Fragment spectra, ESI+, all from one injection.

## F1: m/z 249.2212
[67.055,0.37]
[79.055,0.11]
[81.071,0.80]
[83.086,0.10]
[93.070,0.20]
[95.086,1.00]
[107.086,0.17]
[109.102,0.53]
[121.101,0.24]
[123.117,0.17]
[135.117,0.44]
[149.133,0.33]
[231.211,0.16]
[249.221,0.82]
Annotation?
Composition C17H29O+; not identified further. (p = 1.00). Observed at 4.7 min.
Peak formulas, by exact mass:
- 67.055 C5H7+
- 79.055 C6H7+
- 81.071 C6H9+
- 83.086 C6H11+
- 93.070 C7H9+
- 95.086 C7H11+
- 107.086 C8H11+
- 109.102 C8H13+
- 121.101 C9H13+
- 123.117 C9H15+
- 135.117 C10H15+
- 149.133 C11H17+
- 231.211 C17H27+
- 249.221 precursor

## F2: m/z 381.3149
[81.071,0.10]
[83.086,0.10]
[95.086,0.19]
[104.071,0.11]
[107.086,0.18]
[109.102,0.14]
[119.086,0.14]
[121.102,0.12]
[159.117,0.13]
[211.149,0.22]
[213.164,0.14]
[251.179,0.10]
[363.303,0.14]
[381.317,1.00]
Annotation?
Composition C27H41O+; not identified further. Class: Steroids and steroid derivatives. (p = 0.98). Observed at 4.6 min.
Possible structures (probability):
- CC(CCCC(C)(C)O)C1CCC2C3=CC=C4CC(O)CC(O)C4(C)C3CCC21C as [M+H-2H2O]+ 0.07
- Calcitriol, C=C1C(=CC=C2CCCC3(C)C2CCC3C(C)CCCC(C)(C)O)CC(O)CC1O as [M+H-2H2O]+ 0.05
- epoxy-7alpha-hydroxycholesterol, CC(CCC1OC1(C)C)C1CCC2C3C(O)C=C4CC(O)CCC4(C)C3CCC12C as [M+H-2H2O]+ 0.03
- CC(C=CC1CC1C)C1CCC2C3=CC=C4CC(O)CCC4(C)C3CCC21C as [M+H]+ 0.03
- something else 0.82
Peak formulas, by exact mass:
- 81.071 C6H9+
- 83.086 C6H11+
- 95.086 C7H11+
- 107.086 C8H11+
- 109.102 C8H13+
- 119.086 C9H11+
- 121.102 C9H13+
- 159.117 C12H15+
- 211.149 C16H19+
- 213.164 C16H21+
- 251.179 C19H23+
- 381.317 precursor

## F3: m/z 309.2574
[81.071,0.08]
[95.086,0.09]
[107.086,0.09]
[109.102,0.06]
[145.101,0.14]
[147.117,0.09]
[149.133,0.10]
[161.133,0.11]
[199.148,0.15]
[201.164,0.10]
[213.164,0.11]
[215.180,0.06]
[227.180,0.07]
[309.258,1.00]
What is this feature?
Composition C23H33+; not identified further. This ion alone may not settle the call. (p = 0.97). Observed at 4.5 min.
Peak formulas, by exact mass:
- 81.071 C6H9+
- 95.086 C7H11+
- 107.086 C8H11+
- 109.102 C8H13+
- 145.101 C11H13+
- 147.117 C11H15+
- 149.133 C11H17+
- 161.133 C12H17+
- 199.148 C15H19+
- 201.164 C15H21+
- 213.164 C16H21+
- 215.180 C16H23+
- 227.180 C17H23+
- 309.258 precursor

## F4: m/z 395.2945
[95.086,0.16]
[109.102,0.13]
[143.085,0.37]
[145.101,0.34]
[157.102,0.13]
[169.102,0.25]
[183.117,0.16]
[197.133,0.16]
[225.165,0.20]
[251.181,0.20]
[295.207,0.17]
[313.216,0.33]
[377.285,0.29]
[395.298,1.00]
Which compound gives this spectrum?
Composition C27H39O2+; not identified further. Class: Steroids and steroid derivatives. (p = 0.99). Observed at 4.7 min.
Peak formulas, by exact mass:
- 95.086 C7H11+
- 109.102 C8H13+
- 143.085 C11H11+
- 145.101 C11H13+
- 157.102 C12H13+
- 169.102 C13H13+
- 183.117 C14H15+
- 197.133 C15H17+
- 225.165 C17H21+
- 251.181 C19H23+
- 295.207 C21H27O+
- 313.216 C21H29O2+
- 377.285 C27H37O+
- 395.298 precursor

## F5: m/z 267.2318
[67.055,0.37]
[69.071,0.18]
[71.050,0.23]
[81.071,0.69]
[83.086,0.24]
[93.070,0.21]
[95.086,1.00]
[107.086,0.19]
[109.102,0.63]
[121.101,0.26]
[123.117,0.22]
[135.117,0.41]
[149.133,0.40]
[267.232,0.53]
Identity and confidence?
Composition C17H31O2+; not identified further. (p = 0.99). Observed at 4.7 min.
Peak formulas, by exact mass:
- 67.055 C5H7+
- 69.071 C5H9+
- 71.050 C4H7O+
- 81.071 C6H9+
- 83.086 C6H11+
- 93.070 C7H9+
- 95.086 C7H11+
- 107.086 C8H11+
- 109.102 C8H13+
- 121.101 C9H13+
- 123.117 C9H15+
- 135.117 C10H15+
- 149.133 C11H17+
- 267.232 precursor

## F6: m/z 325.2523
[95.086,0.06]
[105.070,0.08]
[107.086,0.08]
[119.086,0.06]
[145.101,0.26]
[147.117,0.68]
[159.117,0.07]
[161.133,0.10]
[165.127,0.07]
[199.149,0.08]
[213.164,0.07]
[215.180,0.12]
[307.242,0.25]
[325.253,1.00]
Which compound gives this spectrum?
Composition C23H33O+; not identified further. (p = 0.99). Observed at 4.7 min.
Peak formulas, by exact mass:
- 95.086 C7H11+
- 105.070 C8H9+
- 107.086 C8H11+
- 119.086 C9H11+
- 145.101 C11H13+
- 147.117 C11H15+
- 159.117 C12H15+
- 161.133 C12H17+
- 165.127 C11H17O+
- 199.149 C15H19+
- 213.164 C16H21+
- 215.180 C16H23+
- 307.242 C23H31+
- 325.253 precursor

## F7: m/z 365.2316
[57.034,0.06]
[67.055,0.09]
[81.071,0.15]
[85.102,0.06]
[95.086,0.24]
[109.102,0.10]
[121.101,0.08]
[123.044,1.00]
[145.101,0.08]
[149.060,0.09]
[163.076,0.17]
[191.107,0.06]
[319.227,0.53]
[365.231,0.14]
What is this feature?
C21H33O5+; most likely C21H32O5 as [M+H]+. No structure assigned. (p = 0.71). Observed at 4.6 min.
Peak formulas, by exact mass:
- 57.034 C3H5O+
- 67.055 C5H7+
- 81.071 C6H9+
- 85.102 C6H13+
- 95.086 C7H11+
- 109.102 C8H13+
- 121.101 C9H13+
- 123.044 C7H7O2+
- 145.101 C11H13+
- 149.060 C9H9O2+
- 163.076 C10H11O2+
- 191.107 C12H15O2+
- 319.227 C20H31O3+
- 365.231 precursor

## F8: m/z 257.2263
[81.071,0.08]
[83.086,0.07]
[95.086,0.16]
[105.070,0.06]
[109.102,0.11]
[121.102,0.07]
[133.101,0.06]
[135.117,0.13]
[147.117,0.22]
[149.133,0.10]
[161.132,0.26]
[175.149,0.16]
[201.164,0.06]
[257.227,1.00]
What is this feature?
Composition C19H29+; not identified further. Class: Steroids and steroid derivatives. (p = 1.00). Observed at 4.5 min.
Possible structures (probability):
- Androstane-3,17-diol, CC12CCC3C(CCC4CC(O)CCC43C)C1CCC2O as [M+H-2H2O]+ 0.12
- CC12CCCC1C1CC=C3CC(O)CCC3(C)C1CC2 as [M+H-H2O]+ 0.09
- CC12CCCC=C1CCC1C2CCC2(C)C(O)CCC12 as [M+H-H2O]+ 0.09
- something else 0.70
Peak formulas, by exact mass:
- 81.071 C6H9+
- 83.086 C6H11+
- 95.086 C7H11+
- 105.070 C8H9+
- 109.102 C8H13+
- 121.102 C9H13+
- 133.101 C10H13+
- 135.117 C10H15+
- 147.117 C11H15+
- 149.133 C11H17+
- 161.132 C12H17+
- 175.149 C13H19+
- 201.164 C15H21+
- 257.227 precursor

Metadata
Organism or sample type: Homo sapiens
Mass spectrometer: Q Exactive
Extract: methanol-water (1:1)
Treatment: anti-inflammatory diet
Material: feces
Clinical group: rheumatoid arthritis
Method: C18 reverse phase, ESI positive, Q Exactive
Time: visit T2
Data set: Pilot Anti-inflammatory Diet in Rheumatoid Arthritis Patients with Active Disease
Tags: rheumatoid arthritis, diet
MassIVE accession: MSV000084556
